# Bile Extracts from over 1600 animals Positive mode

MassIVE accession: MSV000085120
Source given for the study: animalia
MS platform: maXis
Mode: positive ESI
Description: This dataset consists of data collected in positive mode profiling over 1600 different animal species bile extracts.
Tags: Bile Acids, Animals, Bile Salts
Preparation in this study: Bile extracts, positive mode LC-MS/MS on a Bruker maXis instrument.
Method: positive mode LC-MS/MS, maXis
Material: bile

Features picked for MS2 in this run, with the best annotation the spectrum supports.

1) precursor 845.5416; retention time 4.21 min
462.2652,8;
407.2753,13;
406.2645,9;
405.2634,36 [C24H37O5+];
389.2648,28 [C24H37O4+];
388.2546,20;
387.2509,100 [C24H35O4+];
371.2562,24 [C24H35O3+];
370.2449,16;
369.2412,74 [C24H33O3+];
353.2453,30 [C24H33O2+];
352.2318,9;
351.2289,39 [C24H31O2+];
333.2167,14
Call: Ion formula C48H77O12+; adduct and structure open.

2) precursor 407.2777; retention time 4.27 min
369.2398,33;
353.2466,69 [C24H33O2+ (3 H2O lost)];
351.2289,43;
335.2347,100 [C24H31O+ (H8O4 lost)];
333.2171,30;
317.2250,41 [C24H29+ (H10O5 lost)];
253.1570,32;
227.1432,65;
211.1469,34 [C16H19+];
209.1311,57 [C16H17+];
199.1490,30 [C15H19+];
197.1321,38 [C15H17+];
185.1302,30 [C14H17+];
159.1168,31 [C12H15+]
Call: Ion formula C24H39O5+; adduct and structure open. Likely class: Steroids and steroid derivatives.

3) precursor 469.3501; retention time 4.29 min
397.3078,26 [C27H41O2+ (H8O4 lost)];
379.2952,46 [C27H39O+ (H10O5 lost)];
271.2028,51;
255.2086,69 [C19H27+];
254.1931,20;
253.1932,100 [C19H25+];
213.1613,18 [C16H21+];
211.1491,32 [C16H19+];
199.1471,26 [C15H19+];
173.1286,22;
159.1156,26 [C12H15+];
157.1007,20 [C12H13+];
147.1171,20 [C11H15+];
145.1019,32 [C11H13+]
Call: C27H49O6+; most likely C27H48O6 as [M+H]+. No structure assigned. Likely class: Steroids and steroid derivatives.
Possible structures for C27H48O6 [M+H]+ (probability): CC(C(O)CCC(C)(O)CO)C1CCC2C3C(O)CC4CC(O)CCC4(C)C3CC(O)C12C (in silico) (0.09); CC(C(O)CCC(CO)CO)C1CCC2C3C(O)CC4CC(O)CCC4(C)C3CC(O)C12C (in silico) (0.04); not listed (0.87)

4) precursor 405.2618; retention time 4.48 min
369.2425,61 [C24H33O3+ (2 H2O lost)];
353.2445,68;
351.2297,100 [C24H31O2+ (3 H2O lost)];
333.2165,29;
323.2353,61 [C23H31O+ (CH6O4 lost)];
305.2249,64 [C23H29+];
243.1371,56 [C16H19O2+];
211.1493,59 [C16H19+];
209.1336,36 [C16H17+];
199.1482,35 [C15H19+];
197.1315,41 [C15H17+];
185.1322,31 [C14H17+];
183.1170,34 [C14H15+];
159.1163,34 [C12H15+]
Call: Ion formula C24H37O5+; adduct and structure open. Likely class: Steroids and steroid derivatives.

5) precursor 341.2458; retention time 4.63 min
341.2469,80 [precursor];
281.2245,43 [C21H29+ (C2H4O2 lost)];
247.1665,29 [C16H23O2+ (C7H10 lost)];
231.1354,32 [C15H19O2+];
213.1627,54 [C16H21+];
199.1478,53 [C15H19+];
197.1311,39 [C15H17+];
187.1503,35;
185.1310,49 [C14H17+];
173.1337,76 [C13H17+];
171.1175,100 [C13H15+];
161.1333,28 [C12H17+];
159.1171,29 [C12H15+];
145.0988,42
Call: C23H33O2+; most likely C23H36O4 as [M+H-2H2O]+. No structure assigned. Likely class: Steroids and steroid derivatives.
Possible structures for C23H36O4 [M+H-2H2O]+ (probability): CC(CC(=O)O)C1CCC2C3C=CC4CC(O)CCC4(C)C3CC(O)C12C (0.08); CC(CC(=O)O)C1C=CC2C3C(O)CC4CC(O)CCC4(C)C3CCC12C (in silico) (0.03); not listed (0.89)

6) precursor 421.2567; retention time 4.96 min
385.2353,46 [C24H33O4+ (2 H2O lost)];
375.2512,17;
367.2260,59 [C24H31O3+ (3 H2O lost)];
357.2412,23;
349.2149,34 [C24H29O2+ (H8O4 lost)];
339.2302,100 [C23H31O2+ (CH6O4 lost)];
322.2212,18;
321.2193,77 [C23H29O+];
303.2114,37;
209.1335,20 [C16H17+];
197.1321,26 [C15H17+];
185.1301,16 [C14H17+];
173.1326,18 [C13H17+];
159.1178,18 [C12H15+]
Call: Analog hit: 1beta-Hydroxycholic acid | CC(CCC(=O)O)C1CCC2C3C(O)CC4CC(O)CC(O)C4(C)C3CC(O)C12C | [M+H-H2O]+ | delta +13.9793 | +O -H2. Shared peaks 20, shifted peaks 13. That gives C24H37O6+. Treat the relationship as a lead only.

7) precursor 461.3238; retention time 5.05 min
441.2966,48;
425.3008,70 [C28H41O3+ (2 H2O lost)];
271.2018,75;
253.1942,100 [C19H25+];
231.1743,45;
213.1632,55 [C16H21+];
187.1477,64 [C14H19+];
173.1336,56 [C13H17+];
171.1145,56;
159.1174,76 [C12H15+];
147.1149,66 [C11H15+];
145.1006,80 [C11H13+];
133.0999,50 [C10H13+];
107.0869,67 [C8H11+]
Call: Level 3: related to the [M+H-H2O]+ ion of Anhydroscymnol, CC(CCC1OCC1CO)C1CCC2C3C(O)CC4CC(O)CCC4(C)C3CC(O)C12C, with +CO (+27.9949 Da). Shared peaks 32, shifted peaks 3. Ion formula C28H45O5+. The scaffold is a hypothesis.

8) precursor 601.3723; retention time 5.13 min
407.3267,36 [C29H43O+];
203.1787,39 [C15H23+];
203.1434,49 [C14H19O+];
189.1624,100 [C14H21+];
187.1485,44 [C14H19+];
177.1645,50 [C13H21+];
175.1490,70 [C13H19+];
173.1339,47 [C13H17+];
161.1322,51 [C12H17+];
159.1186,42;
147.1178,61 [C11H15+];
145.1004,33 [C11H13+];
133.1016,34 [C10H13+];
119.0797,34
Call: Ion C35H53O8+; neutral C35H52O8, RDBE 10; structure open.

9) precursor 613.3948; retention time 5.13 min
384.3339,43;
383.3309,100 [C27H43O+];
381.3102,13;
365.3217,50;
255.2090,17 [C19H27+];
215.1783,18 [C16H23+];
203.1775,13 [C15H23+];
201.1630,14 [C15H21+];
189.1644,16 [C14H21+];
177.1647,13 [C13H21+];
175.1487,17 [C13H19+];
163.1477,17 [C12H19+];
159.1162,14 [C12H15+];
141.0181,22 [C6H5O4+]
Call: C33H57O10+; most likely C33H56O10 as [M+H]+. No structure assigned. Likely class: Steroids and steroid derivatives.

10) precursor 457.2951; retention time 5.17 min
385.2378,81 [C24H33O4+ (C4H8O lost)];
375.2532,37 [C23H35O4+ (C5H6O lost)];
367.2257,56 [C24H31O3+ (C4H10O2 lost)];
357.2424,33 [C23H33O3+];
339.2315,100 [C23H31O2+];
321.2197,79 [C23H29O+];
303.2143,32 [C16H31O5+];
213.1644,33 [C16H21+];
185.1304,32 [C14H17+];
173.1360,35;
159.1174,40 [C12H15+];
147.1171,26 [C11H15+];
145.1042,33;
133.1016,32 [C10H13+]
Call: Ion formula C28H41O5+; adduct and structure open. Likely class: Steroids and steroid derivatives.

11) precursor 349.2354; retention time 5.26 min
313.2129,71 [C21H29O2+ (2 H2O lost)];
304.2356,23;
303.2303,100 [C20H31O2+ (CH2O2 lost)];
285.2200,58 [C20H29O+ (CH2O2 + H2O lost)];
267.2085,71 [C20H27+ (CH6O4 lost)];
189.1631,29;
175.1481,33 [C13H19+];
173.1327,26 [C13H17+];
161.1316,67 [C12H17+];
159.1173,42 [C12H15+];
147.1169,34 [C11H15+];
135.1182,25 [C10H15+];
133.1001,32 [C10H13+];
107.0845,24 [C8H11+]
Call: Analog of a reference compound (C=CC1(C)CC(O)C2(CCC3C(C)(C(=O)O)CCCC3(C)C2=O)C1); mass difference +14.0157, +CH2. (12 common, 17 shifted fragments) Ion C21H33O4+, neutral C21H32O4. Treat the relationship as a lead only.

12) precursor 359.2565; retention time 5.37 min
341.2441,92 [C23H33O2+ (H2O lost)];
323.2330,100 [C23H31O+ (2 H2O lost)];
305.2281,48 [C23H29+ (3 H2O lost)];
213.1616,46 [C16H21+];
209.1297,37;
199.1461,41 [C15H19+];
185.1304,50 [C14H17+];
171.1130,31;
159.1167,54 [C12H15+];
147.1151,43 [C11H15+];
145.1009,50 [C11H13+];
133.1001,36 [C10H13+];
123.0807,30 [C8H11O+];
121.1013,32 [C9H13+]
Call: Level 3: related to the [M+H-H2O]+ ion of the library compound, CC(CCC(=O)O)C1CCC2C3C(=O)CC4CC(=O)CCC4(C)C3CCC12C, with -C (-12.0000 Da). (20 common, 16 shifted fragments) That gives C23H35O3+. The scaffold is a hypothesis.

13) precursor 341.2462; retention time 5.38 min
341.2481,100 [precursor];
327.0763,33;
323.2374,97 [C23H31O+ (H2O lost)];
305.2224,44 [C23H29+ (2 H2O lost)];
213.1632,44 [C16H21+];
211.1431,36;
209.1342,37 [C16H17+];
199.1465,56 [C15H19+];
197.1348,37;
185.1320,63 [C14H17+];
173.1320,41 [C13H17+];
159.1126,55;
145.1015,40 [C11H13+];
131.0871,32 [C10H11+]
Call: Ion formula C23H33O2+; adduct and structure open. Possibly an in-source product of 12.

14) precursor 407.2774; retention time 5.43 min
353.2441,100 [C24H33O2+ (3 H2O lost)];
341.2484,86;
323.2358,98;
213.1611,45 [C16H21+];
199.1500,71 [C15H19+];
187.1482,45 [C14H19+];
185.1321,64 [C14H17+];
161.1331,61 [C12H17+];
159.1180,62 [C12H15+];
147.1160,49 [C11H15+];
145.0999,65 [C11H13+];
133.0998,49 [C10H13+];
121.1012,52 [C9H13+];
105.0683,46 [C8H9+]
Call: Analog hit: 3a,7k-chenodeoxy-cholic-acid | CC(CCC(=O)O)C1CCC2C3C(=O)CC4CC(O)CCC4(C)C3CCC12C | [M+H]+ | delta +15.9949 | +O. (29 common, 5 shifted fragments) Ion C24H39O5+, neutral C24H38O5. Treat the relationship as a lead only.

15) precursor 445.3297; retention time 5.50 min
428.3238,30;
427.3196,100 [C28H43O3+ (H2O lost)];
319.2240,33 [C20H31O3+];
255.2103,31 [C19H27+];
253.1926,32 [C19H25+];
213.1622,38 [C16H21+];
199.1472,44 [C15H19+];
173.1324,32 [C13H17+];
171.1179,31 [C13H15+];
161.1333,45 [C12H17+];
159.1166,50 [C12H15+];
147.1166,42 [C11H15+];
145.1010,55 [C11H13+];
107.0857,32 [C8H11+]
Call: Ion formula C28H45O4+; adduct and structure open. Likely class: Steroids and steroid derivatives.

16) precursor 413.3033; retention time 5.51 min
395.2945,30 [C27H39O2+ (H2O lost)];
255.2082,100 [C19H27+];
254.2026,41;
253.1962,24 [C19H25+];
213.1644,40 [C16H21+];
201.1619,18 [C15H21+];
199.1508,17;
187.1492,20 [C14H19+];
173.1319,19 [C13H17+];
159.1165,26 [C12H15+];
157.1014,19 [C12H13+];
145.1010,32 [C11H13+];
141.0924,29 [C8H13O2+];
133.1020,24 [C10H13+]
Call: Ion formula C27H41O3+; adduct and structure open. Likely class: Steroids and steroid derivatives.

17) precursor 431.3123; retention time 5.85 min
371.2583,32 [C24H35O3+ (C3H8O lost)];
354.2506,29;
353.2461,100 [C24H33O2+ (C3H10O2 lost)];
335.2336,80 [C24H31O+ (C3H12O3 lost)];
317.2234,48 [C24H29+];
271.1655,41;
253.1548,32;
245.1522,47 [C16H21O2+];
235.1459,31 [C18H19+];
227.1412,40 [C16H19O+];
225.1621,35 [C17H21+];
209.1302,31 [C16H17+];
199.1474,33 [C15H19+];
183.1185,30 [C14H15+]
Call: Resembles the [M+H-2H2O]+ spectrum of 1beta-Hydroxycholic acid (CC(CCC(=O)O)C1CCC2C3C(O)CC4CC(O)CC(O)C4(C)C3CC(O)C12C, m/z 389.2686); the precursor differs by +C3H6. 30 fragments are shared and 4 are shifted. That gives C27H43O4+. The formula is firmer than the structure.

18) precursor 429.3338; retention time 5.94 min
412.3236,24;
411.3230,100 [C28H43O2+ (H2O lost)];
303.2307,24 [C20H31O2+];
255.2039,25;
227.1786,26 [C17H23+];
213.1608,40;
199.1454,24;
173.1316,29 [C13H17+];
161.1308,21 [C12H17+];
159.1171,36 [C12H15+];
147.1168,34 [C11H15+];
145.0997,41 [C11H13+];
109.1016,22 [C8H13+];
107.0865,22 [C8H11+]
Call: Ion formula C28H45O3+; adduct and structure open. Likely class: Steroids and steroid derivatives.

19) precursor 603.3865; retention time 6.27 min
428.3665,6;
427.3543,13 [C27H48NaO2+];
340.2764,4;
217.0295,30;
201.0317,6;
200.0284,6;
199.0206,100 [C6H8NaO6+];
187.1501,5 [C14H19+];
184.0690,11;
181.0099,6 [C6H6NaO5+];
175.1507,5;
173.1346,5;
163.0005,13;
103.0428,4
Call: C33H56NaO8+; most likely C33H56O8 as [M+Na]+. No structure assigned. Likely class: Steroids and steroid derivatives.

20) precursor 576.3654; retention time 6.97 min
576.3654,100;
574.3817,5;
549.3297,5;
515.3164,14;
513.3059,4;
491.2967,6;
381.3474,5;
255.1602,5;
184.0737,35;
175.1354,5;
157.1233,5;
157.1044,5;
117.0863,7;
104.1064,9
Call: Unknown.

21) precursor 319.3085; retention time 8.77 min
319.3071,100 [precursor];
304.2813,4;
302.2826,3 [C21H36N+ (NH3 lost)];
291.2834,2;
219.1950,3;
150.1178,3;
137.0939,2;
135.0829,2;
134.0964,1 [C9H12N+];
122.0821,4;
121.0759,6 [C7H9N2+];
110.0891,1;
109.0762,23 [C6H9N2+];
108.0682,3
Call: Ion formula C21H39N2+; adduct and structure open.

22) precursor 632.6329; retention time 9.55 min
630.5789,5;
630.5340,5;
629.5573,8;
629.5136,8;
322.3235,4;
283.2741,5;
282.2792,27 [C18H36NO+];
266.2747,5;
265.2581,13;
265.0847,4;
264.2664,100 [C18H34N+];
252.2717,15;
226.9602,5;
158.9589,5
Call: Level 3: Cer 18:1;O2/24:0 | C42H83NO3 | [M+H-H2O]+.

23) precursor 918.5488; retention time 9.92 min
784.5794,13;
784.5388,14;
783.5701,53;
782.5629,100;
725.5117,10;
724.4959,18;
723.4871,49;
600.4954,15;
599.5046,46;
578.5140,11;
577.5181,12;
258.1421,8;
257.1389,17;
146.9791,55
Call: No confident match or formula.

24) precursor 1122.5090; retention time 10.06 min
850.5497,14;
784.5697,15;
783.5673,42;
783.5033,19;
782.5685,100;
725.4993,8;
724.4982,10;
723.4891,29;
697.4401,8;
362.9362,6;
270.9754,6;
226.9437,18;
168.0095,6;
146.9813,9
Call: Unassigned.

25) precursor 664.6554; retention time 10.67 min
312.2949,7;
311.2957,42 [C20H39O2+];
311.2565,16 [C19H35O3+];
310.3065,6 [C20H40NO+];
296.2987,9;
292.2998,7 [C20H38N+];
283.2794,7;
282.2783,24 [C18H36NO+];
278.2905,23;
265.2674,31;
264.2671,100 [C18H34N+];
252.2693,13 [C17H34N+];
158.9634,9;
135.0029,8
Call: ceramide; Cer 18:1;O2/25:0; C43H85NO3; [M+H]+.
